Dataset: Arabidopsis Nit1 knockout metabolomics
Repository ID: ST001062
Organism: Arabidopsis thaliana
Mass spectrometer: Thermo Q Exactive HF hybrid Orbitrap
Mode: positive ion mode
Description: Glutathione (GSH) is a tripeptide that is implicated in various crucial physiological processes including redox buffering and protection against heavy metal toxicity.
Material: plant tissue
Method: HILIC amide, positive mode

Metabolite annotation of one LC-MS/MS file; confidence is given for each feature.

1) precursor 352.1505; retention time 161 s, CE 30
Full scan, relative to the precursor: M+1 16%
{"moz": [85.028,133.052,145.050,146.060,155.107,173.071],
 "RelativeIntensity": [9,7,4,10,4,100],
 "ann": ["C4H5O2+","","C6H9O4+","C9H8NO+","C9H15O2+ loss of C7H7N3O4","C10H9N2O+ loss of C6H13NO5"]}
Which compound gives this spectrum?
Ion C16H22N3O6+, likely [M+NH4]+ of C16H18N2O6; structure open. Confidence 0.99.
Structure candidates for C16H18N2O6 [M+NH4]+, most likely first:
- Cappariloside A, N#CCc1c[nH]c2cccc(OC3OC(CO)C(O)C(O)C3O)c12 (0.23)
- N#CCc1c[nH]c2cc(OC3OC(CO)C(O)C(O)C3O)ccc12 (0.08)
- not listed (0.69)

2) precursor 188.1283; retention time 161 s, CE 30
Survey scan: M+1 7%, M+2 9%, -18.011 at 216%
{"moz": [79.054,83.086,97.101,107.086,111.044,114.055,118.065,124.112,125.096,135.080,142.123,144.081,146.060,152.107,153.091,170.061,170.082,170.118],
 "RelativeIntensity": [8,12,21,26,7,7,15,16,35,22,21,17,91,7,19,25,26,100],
 "ann": ["C6H7+ loss of C3H11NO3","C6H11+ loss of C3H7NO3","C7H13+ loss of C2H5NO3","C8H11+ loss of CH7NO3","C6H7O2+ loss of C3H11NO","C5H8NO2+ loss of C4H10O","C8H8N+ loss of CH10O3","C8H14N+ loss of CH2O2 + H2O","C8H13O+ loss of CH5NO2","C9H11O+ loss of 2 H2O + NH3","C8H16NO+ loss of CH2O2","","","C9H14NO+ loss of 2 H2O","C9H13O2+ loss of H2O + NH3","","","C9H16NO2+ loss of H2O"]}
What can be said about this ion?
Ion C9H18NO3+, likely [M+H]+ of C9H17NO3; structure open. Confidence 0.92.

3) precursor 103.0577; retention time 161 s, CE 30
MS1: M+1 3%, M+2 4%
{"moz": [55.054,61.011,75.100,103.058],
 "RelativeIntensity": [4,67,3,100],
 "ann": ["C4H7+ loss of CH4S","C2H5S+ loss of C3H6","","C5H11S+ precursor"]}
What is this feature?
Ion formula probably C5H11S+. Confidence 0.66.

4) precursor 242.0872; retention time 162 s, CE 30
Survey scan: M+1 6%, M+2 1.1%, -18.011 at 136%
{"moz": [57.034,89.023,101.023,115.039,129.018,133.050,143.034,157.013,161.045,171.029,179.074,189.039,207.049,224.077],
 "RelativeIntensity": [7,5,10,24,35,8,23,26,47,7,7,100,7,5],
 "ann": ["C3H5O+ loss of C4H11NO7","C3H5O3+ loss of C4H11NO5","C4H5O3+ loss of C3H11NO5","C5H7O3+ loss of C2H9NO5","C5H5O4+ loss of C2H11NO4","C5H9O4+ loss of C2H7NO4","C6H7O4+ loss of CH9NO4","C6H5O5+ loss of CH11NO3","C6H9O5+ loss of CH7NO3","C7H7O5+ loss of H9NO3","","C7H9O6+ loss of 2 H2O + NH3","C7H11O7+ loss of H2O + NH3","C7H14NO7+ loss of H2O"]}
Identity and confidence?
Ion C7H16NO8+, likely [M+NH4]+ of C7H12O8; structure open. Confidence 1.00.
Structure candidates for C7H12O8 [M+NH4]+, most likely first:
- 2,3,5-trihydroxy-4-methoxyhexanedioic acid, COC(C(O)C(=O)O)C(O)C(O)C(=O)O (0.07)
- 3,4,5,6-tetrahydroxy-4-methoxyoxane-2-carboxylic acid, COC1(O)C(O)C(O)OC(C(=O)O)C1O (0.04)
- 3,4,5,6-tetrahydroxy-3-methoxyoxane-2-carboxylic acid, COC1(O)C(C(=O)O)OC(O)C(O)C1O (0.04)
- 2,3,4-trihydroxy-5-methoxyhexanedioic acid, COC(C(=O)O)C(O)C(O)C(O)C(=O)O (in silico) (0.03)
- not listed (0.82)

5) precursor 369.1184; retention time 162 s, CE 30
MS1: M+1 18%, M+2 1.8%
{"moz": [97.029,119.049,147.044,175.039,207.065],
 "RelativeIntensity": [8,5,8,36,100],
 "ann": ["C5H5O2+","C8H7O+","C9H7O2+","C10H7O3+ loss of C7H14O6","C11H11O4+ loss of C6H10O5"]}
Annotation?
The ion is C17H21O9+. Class: Cinnamic acids and derivatives. Confidence 1.00.

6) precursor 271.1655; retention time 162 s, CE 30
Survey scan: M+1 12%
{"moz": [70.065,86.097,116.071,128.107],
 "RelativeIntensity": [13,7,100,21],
 "ann": ["C4H8N+","C5H12N+ loss of C8H11NO4","C5H10NO2+ loss of C8H13NO2","C7H14NO+ loss of C6H9NO3"]}
Best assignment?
Ion C13H23N2O4+, likely [M+H]+ of C13H22N2O4; structure open. Class: Carboxylic acids and derivatives. Confidence 0.99.
Structure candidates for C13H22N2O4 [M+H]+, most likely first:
- CC(=O)NC(CC(C)C)C(=O)N1CCCC1C(=O)O (0.10)
- CCC(C)C(NC(C)=O)C(=O)N1CCCC1C(=O)O (in silico) (0.07)
- not listed (0.83)

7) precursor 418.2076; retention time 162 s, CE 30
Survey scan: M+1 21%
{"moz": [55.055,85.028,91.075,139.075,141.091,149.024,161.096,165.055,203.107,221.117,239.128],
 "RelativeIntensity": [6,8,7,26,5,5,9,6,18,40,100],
 "ann": ["C4H7+","C4H5O2+","C4H11O2+","C8H11O2+","C8H13O2+","C8H5O3+","C11H13O+","C9H9O3+","C13H15O2+","C13H17O3+ loss of C6H15NO6","C13H19O4+ loss of C6H13NO5"]}
Identity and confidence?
Ion C19H32NO9+, likely [M+NH4]+ of C19H28O9; structure open. Confidence 0.98.
Structure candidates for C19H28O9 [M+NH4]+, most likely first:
- CC(=O)C=CC12OC1(C)C(=O)C(OC1OC(CO)C(O)C(O)C1O)CC2(C)C (0.21)
- Hexose +, CC1=CC(=O)CC(C)(C)C1(O)C=CC(=O)COC1OC(CO)C(O)C(O)C1O (0.08)
- CC(=O)C=CC12OC1(C)C(OC1OC(CO)C(O)C(O)C1O)C(=O)CC2(C)C (in silico) (0.06)
- not listed (0.65)

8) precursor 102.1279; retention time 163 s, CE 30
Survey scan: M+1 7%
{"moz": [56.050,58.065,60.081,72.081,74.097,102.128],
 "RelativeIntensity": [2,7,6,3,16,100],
 "ann": ["","C3H8N+ loss of C3H8","C3H10N+ loss of C3H6","C4H10N+ loss of C2H6","C4H12N+ loss of C2H4","C6H16N+ precursor"]}
What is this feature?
Ion C6H16N+, likely [M+H]+ of C6H15N; structure open. Class: Organonitrogen compounds. Confidence 0.90.
Structure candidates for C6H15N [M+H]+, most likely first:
- Triethylamine, CCN(CC)CC (0.45)
- not listed (0.55)

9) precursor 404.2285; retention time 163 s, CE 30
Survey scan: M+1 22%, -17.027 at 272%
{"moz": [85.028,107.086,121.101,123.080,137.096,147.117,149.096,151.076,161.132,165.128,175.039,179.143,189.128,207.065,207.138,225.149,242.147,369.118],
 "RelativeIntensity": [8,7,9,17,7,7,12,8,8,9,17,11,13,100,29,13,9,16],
 "ann": ["C4H5O2+","C8H11+","C9H13+","C8H11O+","C9H13O+","C11H15+","C10H13O+","C9H11O2+","C12H17+","C11H17O+","C10H7O3+","C12H19O+","C13H17O+","C11H11O4+ loss of C8H23NO4","C13H19O2+ loss of C6H15NO6","C13H21O3+ loss of C6H13NO5","",""]}
What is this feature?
Ion C19H34NO8+, likely [M+NH4]+ of C19H30O8; structure open. Confidence 0.97.
Structure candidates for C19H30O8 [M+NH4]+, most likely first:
- CC(=O)C=CC12OC1(C)CC(OC1OC(CO)C(O)C(O)C1O)CC2(C)C (0.08)
- Sonchuionoside C, CC(=O)C=CC1=C(C)C(O)C(OC2OC(CO)C(O)C(O)C2O)CC1(C)C (0.03)
- not listed (0.89)

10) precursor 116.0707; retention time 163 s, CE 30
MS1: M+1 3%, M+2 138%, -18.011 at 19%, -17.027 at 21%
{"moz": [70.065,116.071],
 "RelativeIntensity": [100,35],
 "ann": ["C4H8N+ loss of CH2O2","C5H10NO2+ precursor"]}
Best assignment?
The ion is C5H10NO2+. Class: Carboxylic acids and derivatives. May be an in-source fragment. Confidence 1.00.

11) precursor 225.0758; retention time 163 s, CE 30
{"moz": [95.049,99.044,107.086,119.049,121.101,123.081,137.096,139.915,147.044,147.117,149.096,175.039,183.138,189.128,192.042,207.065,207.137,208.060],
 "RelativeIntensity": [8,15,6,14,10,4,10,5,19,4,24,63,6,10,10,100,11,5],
 "ann": ["","","","C8H7O+ loss of C3H6O4","","","","","C9H7O2+ loss of C2H6O3","","","C10H7O3+ loss of CH6O2","","","C10H8O4+•","C11H11O4+ loss of H2O","",""]}
Which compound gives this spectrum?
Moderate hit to Sinapic acid, O(C)c1cc(C=CC(=O)O)cc(OC)c1O; C11H12O5 as [M+H]+. The formula is firmer than the structure. (Phenylpropanoids and polyketides > Cinnamic acids and derivatives)

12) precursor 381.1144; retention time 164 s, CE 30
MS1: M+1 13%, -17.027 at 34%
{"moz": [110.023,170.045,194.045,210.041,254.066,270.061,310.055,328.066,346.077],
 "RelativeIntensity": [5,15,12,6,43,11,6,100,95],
 "ann": ["C5H4NO2+","C7H8NO4+","C9H8NO4+ loss of C4H13NO7","","C11H12NO6+ loss of C2H9NO5","C11H12NO7+ loss of C2H9NO4","","C13H14NO9+ loss of 2 H2O + NH3","C13H16NO10+ loss of H2O + NH3"]}
Identity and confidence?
Ion C13H21N2O11+, likely [M+NH4]+ of C13H17NO11; structure open. Confidence 0.81.
